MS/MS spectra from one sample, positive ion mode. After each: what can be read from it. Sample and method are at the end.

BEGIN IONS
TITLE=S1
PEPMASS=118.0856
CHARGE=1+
51.022 4 C4H3+
55.932 20
56.053 16
58.064 100 C3H8N+
71.931 2
END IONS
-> The ion is C5H12NO2+. Confidence 0.98. RT 4 s.

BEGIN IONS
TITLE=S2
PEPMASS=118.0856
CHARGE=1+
55.934 13
56.050 26 C3H6N+
58.065 100 C3H8N+
65.030 19
74.009 7
END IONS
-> The ion is C5H12NO2+. Confidence 0.92. RT 9 s.

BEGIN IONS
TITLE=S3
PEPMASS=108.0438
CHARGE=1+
50.014 100
51.008 17
51.022 12 C4H3+
53.037 31 C4H5+
53.997 54 C2NO+
61.006 23
62.015 15
63.021 5
67.042 10
74.015 18
75.009 20
80.047 5
END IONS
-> The ion is C6H6NO+. Confidence 1.00. RT 20 s.

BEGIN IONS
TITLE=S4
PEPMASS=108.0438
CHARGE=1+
50.015 24
51.023 72 C4H3+
52.019 14 C3H2N+
53.002 32 C3HO+
53.037 36 C4H5+
53.997 100 C2NO+
55.002 4
55.019 7 C3H3O+
61.007 11
66.030 23
67.017 16 C4H3O+
67.039 22
76.017 19
80.049 25 C5H6N+
END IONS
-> The ion is C6H6NO+. Confidence 0.96. RT 21 s.

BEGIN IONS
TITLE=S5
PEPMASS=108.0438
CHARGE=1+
50.015 100
51.024 66 C4H3+
52.018 19
53.037 44 C4H5+
53.997 76 C2NO+
54.042 22
54.999 15
55.931 16
62.013 5
63.022 4 C5H3+
66.032 11 C4H4N+
68.012 30 C3H2NO+
80.046 35
END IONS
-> The ion is C6H6NO+. Confidence 0.94. RT 22 s.

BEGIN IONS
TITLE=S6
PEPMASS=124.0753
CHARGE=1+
50.016 54
51.023 100 C4H3+
52.029 17
53.038 94 C4H5+
54.999 61
55.929 10
63.021 8 C5H3+
67.042 20
80.049 100 C5H6N+
93.056 4
END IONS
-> Likely formula C7H9NO ([M+H]+, ion C7H10NO+). Confidence 0.95. RT 22 s.

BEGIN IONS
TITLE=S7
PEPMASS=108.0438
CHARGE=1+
50.014 34
51.022 25 C4H3+
52.018 26 C3H2N+
53.003 3
53.038 64 C4H5+
53.997 100 C2NO+
54.043 10
55.931 3
62.013 6
63.022 4
65.036 3
66.010 10
67.042 6
END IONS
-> The ion is C6H6NO+. Confidence 0.94. RT 22 s.

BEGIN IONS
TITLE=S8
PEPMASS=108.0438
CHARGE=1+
50.015 100
51.022 11 C4H3+
53.037 70 C4H5+
53.940 8
53.996 37 C2NO+
54.035 24 C3H4N+
58.056 6
63.021 16 C5H3+
64.018 9 C4H2N+
67.040 8
69.012 6
80.049 31 C5H6N+
END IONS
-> The ion is C6H6NO+. Confidence 0.97. RT 23 s.

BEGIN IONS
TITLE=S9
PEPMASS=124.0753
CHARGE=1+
50.014 27
51.023 34 C4H3+
52.019 31 C3H2N+
52.946 6
53.037 100 C4H5+
55.934 18
80.047 38
END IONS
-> Likely formula C7H9NO ([M+H]+, ion C7H10NO+). Confidence 0.95. RT 28 s.

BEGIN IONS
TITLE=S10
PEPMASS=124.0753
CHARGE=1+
50.014 71
51.021 50 C4H3+
52.016 16
52.029 20
53.039 100 C4H5+
54.033 7 C3H4N+
55.934 33
64.013 5
64.026 13
67.059 22
78.034 17 C5H4N+
80.047 46
END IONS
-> Likely formula C7H9NO ([M+H]+, ion C7H10NO+). Class: Pyridines and derivatives. Confidence 0.96. RT 29 s.

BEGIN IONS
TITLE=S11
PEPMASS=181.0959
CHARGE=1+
52.947 5
53.037 32
55.935 19
65.036 14
66.046 7
68.049 34 C4H6N+
70.064 100 C4H8N+
71.067 18
80.049 27 C5H6N+
82.995 13
96.041 8
104.046 5
118.045 3
END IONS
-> The ion is C9H13N2O2+. Confidence 1.00. RT 34 s.

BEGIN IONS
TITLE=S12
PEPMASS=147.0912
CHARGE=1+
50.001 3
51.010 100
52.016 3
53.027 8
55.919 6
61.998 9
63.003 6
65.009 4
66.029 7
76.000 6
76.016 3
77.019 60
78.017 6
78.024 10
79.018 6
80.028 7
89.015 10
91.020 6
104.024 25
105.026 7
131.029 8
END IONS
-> The ion is C9H11N2+. This ion alone may not settle the call. Confidence 0.93. RT 56 s.

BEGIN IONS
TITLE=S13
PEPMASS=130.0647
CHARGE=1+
50.015 26
51.023 100 C4H3+
52.024 3
53.030 3
63.022 4 C5H3+
74.014 16
75.008 6
76.028 6
77.038 8 C6H5+ phenyl
87.020 3
89.034 2
END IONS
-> C9H7N, seen as [M+H]+. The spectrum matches Quinoline, c1ccc2ncccc2c1 (MSI level 2). Isomers are not excluded. (Quinolines and derivatives). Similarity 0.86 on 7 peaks. RT 73 s.

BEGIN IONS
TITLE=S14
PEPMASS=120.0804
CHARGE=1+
50.001 51 C3N+
51.009 100
52.013 6
60.991 10
61.998 11
63.005 8
65.021 12
72.986 9
78.023 7
84.983 4
END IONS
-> The ion is C8H10N+. Confidence 0.99. RT 76 s.

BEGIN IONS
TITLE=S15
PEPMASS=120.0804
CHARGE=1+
50.001 34 C3N+
51.009 100
52.012 10
55.919 7
61.996 15
63.007 12
65.019 5
73.995 3
75.998 5
77.017 8
89.010 3
END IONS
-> The ion is C8H10N+. Confidence 0.99. RT 76 s.

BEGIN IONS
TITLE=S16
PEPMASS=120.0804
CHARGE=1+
50.002 93 C3N+
51.010 100
52.013 5
60.991 9
61.995 9
63.005 23
65.008 16
65.020 16
77.018 8
END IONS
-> The ion is C8H10N+. Confidence 0.99. RT 76 s.

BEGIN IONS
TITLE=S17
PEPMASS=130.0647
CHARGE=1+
50.014 42
50.921 3
51.022 100 C4H3+
52.024 12
63.020 6
74.013 5
75.021 13
89.038 2
END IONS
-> Level 2: Quinoline | C9H7N | [M+H]+ | c1ccc2ncccc2c1. (Organoheterocyclic compounds / Quinolines and derivatives). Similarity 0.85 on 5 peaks. RT 78 s.

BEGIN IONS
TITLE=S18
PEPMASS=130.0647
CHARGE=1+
50.015 43
51.023 100 C4H3+
52.025 8
63.023 18 C5H3+
74.014 15
75.019 5
77.038 6 C6H5+ phenyl
89.039 5
98.013 3
END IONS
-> Neutral formula C9H7N ([M+H]+); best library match Quinoline, SMILES c1ccc2ncccc2c1. Regioisomers cannot be ruled out by MS2. Class: Organoheterocyclic compounds > Quinolines and derivatives. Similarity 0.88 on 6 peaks. RT 78 s.

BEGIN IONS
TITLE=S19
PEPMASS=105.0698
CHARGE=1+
50.014 100
51.022 48 C4H3+
61.005 12
62.015 3
73.004 6
74.015 5
86.016 4
END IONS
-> The ion is C8H9+. Confidence 1.00. RT 85 s.

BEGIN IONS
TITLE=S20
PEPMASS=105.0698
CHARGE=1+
50.015 100
51.023 49 C4H3+
52.025 7
52.077 5
58.990 8
62.015 24
74.017 13
END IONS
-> The ion is C8H9+. Confidence 1.00. RT 86 s.

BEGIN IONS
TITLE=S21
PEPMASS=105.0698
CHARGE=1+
50.015 100
51.022 67 C4H3+
53.040 10 C4H5+
62.010 8
63.021 5
74.017 14
END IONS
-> The ion is C8H9+. Confidence 1.00. RT 86 s.

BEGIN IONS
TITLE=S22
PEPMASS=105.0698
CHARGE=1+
50.014 100
51.023 10 C4H3+
73.007 12
87.902 4
END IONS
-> The ion is C8H9+. Confidence 1.00. RT 87 s.

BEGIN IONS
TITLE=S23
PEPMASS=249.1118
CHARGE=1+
51.022 21 C4H3+
53.038 50 C4H5+
54.047 37
55.015 31
55.051 38
56.048 18
57.032 54 C3H5O+
65.038 16 C5H5+
67.015 9
68.996 100 C3HO2+
77.040 43
78.043 13
79.054 14 C6H7+
81.031 12
82.040 36
82.064 10
97.025 14
97.060 10
99.041 22
102.044 12
109.024 12
110.034 23
END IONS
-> The ion is C14H17O4+. Confidence 0.94. RT 95 s.

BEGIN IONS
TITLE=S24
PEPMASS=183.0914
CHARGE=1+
51.023 77 C4H3+
52.029 50
53.039 30 C4H5+
63.022 100 C5H3+
65.038 45 C5H5+
74.014 35
75.022 24
77.038 41 C6H5+
80.047 21
87.022 45
89.037 48 C7H5+
90.043 30
101.039 24 C8H5+
113.038 77 C9H5+
114.033 37
115.052 21
116.047 20
127.051 84
139.053 38 C11H7+
140.050 28 C10H6N+
153.053 24
154.062 25
END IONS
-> Likely formula C12H10N2 ([M+H]+, ion C12H11N2+). Confidence 0.97. RT 101 s.
Possible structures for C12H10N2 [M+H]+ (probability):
- 0.07 5,10-dihydrophenazine, c1ccc2c(c1)Nc1ccccc1N2
- 0.05 9H-carbazol-3-amine, Nc1ccc2[nH]c3ccccc3c2c1
- 0.88 something else

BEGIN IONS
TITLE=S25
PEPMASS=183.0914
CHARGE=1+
51.022 100 C4H3+
53.036 13
62.013 14
63.023 56 C5H3+
64.027 14
65.037 44 C5H5+
74.017 12
77.037 33 C6H5+
87.023 30
89.038 58 C7H5+
90.040 19
100.016 15
105.044 12 C6H5N2+
113.036 22
114.032 27
114.042 16
115.052 22 C9H7+
127.052 15 C10H7+
128.053 25
139.055 31 C11H7+
140.054 17
154.068 12
END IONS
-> Likely formula C12H10N2 ([M+H]+, ion C12H11N2+). Confidence 0.97. RT 102 s.
Possible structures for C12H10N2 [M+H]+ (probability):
- 0.07 5,10-dihydrophenazine, c1ccc2c(c1)Nc1ccccc1N2
- 0.05 9H-carbazol-3-amine, Nc1ccc2[nH]c3ccccc3c2c1
- 0.88 something else

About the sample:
Organism: Antarctic bacteria
Acquired on: Agilent QTOF
Study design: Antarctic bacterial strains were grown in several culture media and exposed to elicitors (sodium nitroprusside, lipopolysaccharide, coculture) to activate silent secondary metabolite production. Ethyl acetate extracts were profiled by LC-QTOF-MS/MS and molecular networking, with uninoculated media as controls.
Sample: medium: M2; treatment: sodium nitroprusside (SNP)
Dataset: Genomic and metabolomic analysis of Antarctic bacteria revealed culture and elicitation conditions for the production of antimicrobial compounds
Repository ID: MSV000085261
